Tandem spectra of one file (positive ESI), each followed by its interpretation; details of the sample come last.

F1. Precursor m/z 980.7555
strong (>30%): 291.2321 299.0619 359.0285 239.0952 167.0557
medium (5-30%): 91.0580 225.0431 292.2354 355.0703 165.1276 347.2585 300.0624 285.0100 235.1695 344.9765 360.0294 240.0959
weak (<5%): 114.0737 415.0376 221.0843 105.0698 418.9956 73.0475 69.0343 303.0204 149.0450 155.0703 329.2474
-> Not annotated. Retention 10.0 min.

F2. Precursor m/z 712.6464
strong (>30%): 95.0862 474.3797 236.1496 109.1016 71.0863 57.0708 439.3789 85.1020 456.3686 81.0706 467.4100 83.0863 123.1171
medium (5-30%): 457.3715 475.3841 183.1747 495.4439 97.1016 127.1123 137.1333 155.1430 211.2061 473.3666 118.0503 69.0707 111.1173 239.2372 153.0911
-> Composition C43H86NO6+; not identified further. Likely class: Glycerolipids. Retention 10.0 min.
Annotated peaks: 495.4439 = C31H59O4+; 474.3797 = C26H52NO6+; 467.4100 = C29H55O4+; 456.3686 = C26H50NO5+; 439.3789 = C27H51O4+; 239.2372 = C16H31O+; 236.1496 = C10H22NO5+; 211.2061 = C14H27O+; 183.1747 = C12H23O+; 155.1430 = C10H19O+; 153.0911 = C9H13O2+; 137.1333 = C10H17+; 127.1123 = C8H15O+; 111.1173 = C8H15+; 109.1016 = C8H13+; 97.1016 = C7H13+; 95.0862 = C7H11+; 85.1020 = C6H13+; 83.0863 = C6H11+; 81.0706 = C6H9+; 71.0863 = C5H11+; 69.0707 = C5H9+; 57.0708 = C4H9+

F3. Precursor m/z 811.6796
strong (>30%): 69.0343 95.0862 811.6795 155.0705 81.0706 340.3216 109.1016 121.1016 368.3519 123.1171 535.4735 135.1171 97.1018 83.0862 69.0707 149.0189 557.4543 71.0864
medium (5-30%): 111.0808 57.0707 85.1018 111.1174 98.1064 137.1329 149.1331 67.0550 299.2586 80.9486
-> Best ion formula, uncertain: C50H92NaO6+. Retention 10.5 min.
Annotated peaks: 811.6795 = C50H92NaO6+ (precursor); 557.4543 = C34H62NaO4+; 299.2586 = C18H35O3+; 155.0705 = C8H11O3+; 149.1331 = C11H17+; 137.1329 = C10H17+; 135.1171 = C10H15+; 121.1016 = C9H13+; 111.1174 = C8H15+; 111.0808 = C7H11O+; 109.1016 = C8H13+; 97.1018 = C7H13+; 95.0862 = C7H11+; 85.1018 = C6H13+; 83.0862 = C6H11+; 81.0706 = C6H9+; 71.0864 = C5H11+; 69.0707 = C5H9+; 69.0343 = C4H5O+; 67.0550 = C5H7+; 57.0707 = C4H9+

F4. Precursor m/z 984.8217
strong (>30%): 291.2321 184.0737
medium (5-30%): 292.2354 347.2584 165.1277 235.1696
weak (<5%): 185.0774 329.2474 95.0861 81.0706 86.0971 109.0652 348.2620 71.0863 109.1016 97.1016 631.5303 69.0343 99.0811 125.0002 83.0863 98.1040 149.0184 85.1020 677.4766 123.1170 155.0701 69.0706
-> Unassigned. Retention 10.6 min.

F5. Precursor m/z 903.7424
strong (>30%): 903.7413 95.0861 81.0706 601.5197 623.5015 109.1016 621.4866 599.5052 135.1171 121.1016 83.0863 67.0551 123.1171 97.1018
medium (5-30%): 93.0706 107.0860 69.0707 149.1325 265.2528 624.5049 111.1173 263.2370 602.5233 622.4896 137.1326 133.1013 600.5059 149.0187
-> Best ion formula, uncertain: C57H100NaO6+. Retention 10.7 min.
Annotated peaks: 903.7413 = C57H100NaO6+ (precursor); 623.5015 = C39H68NaO4+; 621.4866 = C39H66NaO4+; 265.2528 = C18H33O+; 263.2370 = C18H31O+; 149.1325 = C11H17+; 137.1326 = C10H17+; 135.1171 = C10H15+; 133.1013 = C10H13+; 121.1016 = C9H13+; 111.1173 = C8H15+; 109.1016 = C8H13+; 107.0860 = C8H11+; 97.1018 = C7H13+; 95.0861 = C7H11+; 93.0706 = C7H9+; 83.0863 = C6H11+; 81.0706 = C6H9+; 69.0707 = C5H9+; 67.0551 = C5H7+

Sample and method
Organism or sample type: Mus musculus
Mass spectrometer: Q Exactive Plus
Study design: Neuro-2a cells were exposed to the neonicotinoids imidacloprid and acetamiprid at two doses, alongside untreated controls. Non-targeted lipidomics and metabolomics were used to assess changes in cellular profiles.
Treatment: imidacloprid
Strain: Neuro-2a
Material: cells
Study: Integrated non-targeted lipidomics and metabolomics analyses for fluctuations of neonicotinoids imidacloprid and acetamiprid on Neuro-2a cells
